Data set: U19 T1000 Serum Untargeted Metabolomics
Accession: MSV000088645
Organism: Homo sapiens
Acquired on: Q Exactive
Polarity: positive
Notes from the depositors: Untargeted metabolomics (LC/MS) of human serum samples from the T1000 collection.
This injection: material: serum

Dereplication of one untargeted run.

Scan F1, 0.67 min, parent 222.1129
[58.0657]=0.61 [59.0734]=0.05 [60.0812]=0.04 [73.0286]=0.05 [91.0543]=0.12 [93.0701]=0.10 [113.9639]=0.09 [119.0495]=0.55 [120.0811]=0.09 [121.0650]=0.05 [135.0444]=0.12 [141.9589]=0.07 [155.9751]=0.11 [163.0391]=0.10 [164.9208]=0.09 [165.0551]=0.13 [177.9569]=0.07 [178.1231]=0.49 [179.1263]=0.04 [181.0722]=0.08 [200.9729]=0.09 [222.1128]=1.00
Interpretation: Ion formula C12H16NO3+; adduct and structure open. (p = 1.00).
Peak assignments: 58.0657 C3H8N+; 60.0812 C3H10N+; 73.0286 C3H5O2+; 91.0543 C7H7+; 93.0701 C7H9+; 119.0495 C8H7O+; 120.0811 C8H10N+; 121.0650 C8H9O+; 135.0444 C8H7O2+ (loss of C4H9NO); 163.0391 C9H7O3+ (loss of C3H9N); 165.0551 C9H9O3+ (loss of C3H7N); 178.1231 C11H16NO+ (loss of CO2); 222.1128 C12H16NO3+ (precursor)

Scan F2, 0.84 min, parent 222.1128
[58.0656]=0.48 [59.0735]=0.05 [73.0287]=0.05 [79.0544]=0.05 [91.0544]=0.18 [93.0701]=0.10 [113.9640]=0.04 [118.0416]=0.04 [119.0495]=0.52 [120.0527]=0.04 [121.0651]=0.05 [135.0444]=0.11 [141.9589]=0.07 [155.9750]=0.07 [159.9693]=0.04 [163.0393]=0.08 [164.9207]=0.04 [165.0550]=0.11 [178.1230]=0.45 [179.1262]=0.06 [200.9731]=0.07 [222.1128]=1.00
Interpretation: Ion formula C12H16NO3+; adduct and structure open. (p = 1.00).
Peak assignments: 58.0656 C3H8N+; 73.0287 C3H5O2+; 79.0544 C6H7+; 91.0544 C7H7+; 93.0701 C7H9+; 119.0495 C8H7O+; 121.0651 C8H9O+; 135.0444 C8H7O2+ (loss of C4H9NO); 163.0393 C9H7O3+ (loss of C3H9N); 165.0550 C9H9O3+ (loss of C3H7N); 178.1230 C11H16NO+ (loss of CO2); 222.1128 C12H16NO3+ (precursor)

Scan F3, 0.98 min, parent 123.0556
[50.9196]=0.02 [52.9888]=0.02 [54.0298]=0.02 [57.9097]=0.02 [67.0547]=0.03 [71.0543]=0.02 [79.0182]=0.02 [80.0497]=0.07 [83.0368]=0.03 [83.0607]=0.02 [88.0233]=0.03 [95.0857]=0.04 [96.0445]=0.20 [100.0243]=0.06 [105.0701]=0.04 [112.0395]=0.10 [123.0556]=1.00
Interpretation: Likely formula C6H6N2O ([M+H]+, ion C6H7N2O+). Class: Pyridines and derivatives. (p = 0.94).
Ranked candidates for C6H6N2O [M+H]+: Nicotinamide, NC(=O)c1cccnc1: 0.27; Isonicotinamide, NC(=O)c1ccncc1: 0.05; 6-methanimidoylpyridin-3-ol, N=Cc1ccc(O)cn1: 0.03; something else: 0.65
Peak assignments: 67.0547 C5H7+ (loss of CN2O); 79.0182 C5H3O+ (loss of CH4N2); 80.0497 C5H6N+ (loss of HNCO); 96.0445 C5H6NO+ (loss of HCN); 123.0556 C6H7N2O+ (precursor)

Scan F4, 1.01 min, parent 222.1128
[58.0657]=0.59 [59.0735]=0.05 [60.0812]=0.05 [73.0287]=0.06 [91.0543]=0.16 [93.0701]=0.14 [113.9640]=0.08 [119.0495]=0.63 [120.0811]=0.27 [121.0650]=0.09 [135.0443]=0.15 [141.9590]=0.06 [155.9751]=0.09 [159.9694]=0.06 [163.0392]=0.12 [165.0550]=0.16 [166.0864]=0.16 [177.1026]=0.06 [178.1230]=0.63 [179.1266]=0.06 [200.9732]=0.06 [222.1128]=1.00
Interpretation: Ion formula C12H16NO3+; adduct and structure open. (p = 1.00).
Peak assignments: 58.0657 C3H8N+; 60.0812 C3H10N+; 73.0287 C3H5O2+; 91.0543 C7H7+; 93.0701 C7H9+; 119.0495 C8H7O+; 120.0811 C8H10N+; 121.0650 C8H9O+; 135.0443 C8H7O2+ (loss of C4H9NO); 163.0392 C9H7O3+ (loss of C3H9N); 165.0550 C9H9O3+ (loss of C3H7N); 166.0864 C9H12NO2+ (loss of C3H4O); 178.1230 C11H16NO+ (loss of CO2); 222.1128 C12H16NO3+ (precursor)

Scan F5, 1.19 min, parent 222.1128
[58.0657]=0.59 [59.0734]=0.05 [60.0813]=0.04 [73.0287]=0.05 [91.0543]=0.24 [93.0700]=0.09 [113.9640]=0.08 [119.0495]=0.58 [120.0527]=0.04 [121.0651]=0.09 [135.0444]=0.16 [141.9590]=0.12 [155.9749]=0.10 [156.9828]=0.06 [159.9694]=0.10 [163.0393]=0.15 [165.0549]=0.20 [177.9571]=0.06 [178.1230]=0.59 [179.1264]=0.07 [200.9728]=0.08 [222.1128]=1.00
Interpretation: Ion formula C12H16NO3+; adduct and structure open. (p = 1.00).
Peak assignments: 58.0657 C3H8N+; 60.0813 C3H10N+; 73.0287 C3H5O2+; 91.0543 C7H7+; 93.0700 C7H9+; 119.0495 C8H7O+; 121.0651 C8H9O+; 135.0444 C8H7O2+ (loss of C4H9NO); 163.0393 C9H7O3+ (loss of C3H9N); 165.0549 C9H9O3+ (loss of C3H7N); 178.1230 C11H16NO+ (loss of CO2); 222.1128 C12H16NO3+ (precursor)

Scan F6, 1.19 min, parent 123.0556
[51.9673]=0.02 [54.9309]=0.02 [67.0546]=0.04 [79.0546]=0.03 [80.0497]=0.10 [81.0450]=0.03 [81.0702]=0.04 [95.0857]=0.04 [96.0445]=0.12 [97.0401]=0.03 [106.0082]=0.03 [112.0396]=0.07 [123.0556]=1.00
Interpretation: Likely formula C6H6N2O ([M+H]+, ion C6H7N2O+). (p = 0.96).
Ranked candidates for C6H6N2O [M+H]+: Nicotinamide, NC(=O)c1cccnc1: 0.30; Isonicotinamide, NC(=O)c1ccncc1: 0.30; something else: 0.40
Peak assignments: 67.0546 C5H7+ (loss of CN2O); 80.0497 C5H6N+ (loss of HNCO); 81.0450 C4H5N2+ (loss of C2H2O); 96.0445 C5H6NO+ (loss of HCN); 97.0401 C4H5N2O+ (loss of C2H2); 123.0556 C6H7N2O+ (precursor)

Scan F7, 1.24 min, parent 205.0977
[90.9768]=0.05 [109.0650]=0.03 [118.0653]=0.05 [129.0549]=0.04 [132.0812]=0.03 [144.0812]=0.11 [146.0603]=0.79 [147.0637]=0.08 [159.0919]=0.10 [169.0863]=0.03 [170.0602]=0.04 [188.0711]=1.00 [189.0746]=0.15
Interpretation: Level 2: Tryptophan | C11H12N2O2 | [M+H]+ | c12ccccc1c(CC(N)C(=O)O)c[nH]2 Alternative with the same formula: O=C(O)CNCc1c[nH]c2ccccc12. Class: Organoheterocyclic compounds > Indoles and derivatives.
Peak assignments: 118.0653 C8H8N+ (loss of C3H5NO2); 132.0812 C9H10N+ (loss of C2H3NO2); 144.0812 C10H10N+ (loss of CH3NO2); 146.0603 C9H8NO+ (loss of C2H5NO); 159.0919 C10H11N2+ (loss of CH2O2); 170.0602 C11H8NO+ (loss of H2O + NH3); 188.0711 C11H10NO2+ (loss of NH3)

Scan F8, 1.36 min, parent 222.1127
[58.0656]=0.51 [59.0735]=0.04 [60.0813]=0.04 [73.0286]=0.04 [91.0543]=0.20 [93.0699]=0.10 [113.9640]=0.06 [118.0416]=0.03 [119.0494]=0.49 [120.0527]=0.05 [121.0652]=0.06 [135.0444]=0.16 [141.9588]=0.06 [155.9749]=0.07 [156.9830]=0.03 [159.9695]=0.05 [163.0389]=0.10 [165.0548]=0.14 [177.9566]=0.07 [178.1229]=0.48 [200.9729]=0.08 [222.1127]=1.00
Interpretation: Ion formula C12H16NO3+; adduct and structure open. (p = 1.00).
Peak assignments: 58.0656 C3H8N+; 60.0813 C3H10N+; 73.0286 C3H5O2+; 91.0543 C7H7+; 93.0699 C7H9+; 119.0494 C8H7O+; 121.0652 C8H9O+; 135.0444 C8H7O2+ (loss of C4H9NO); 163.0389 C9H7O3+ (loss of C3H9N); 165.0548 C9H9O3+ (loss of C3H7N); 178.1229 C11H16NO+ (loss of CO2); 222.1127 C12H16NO3+ (precursor)
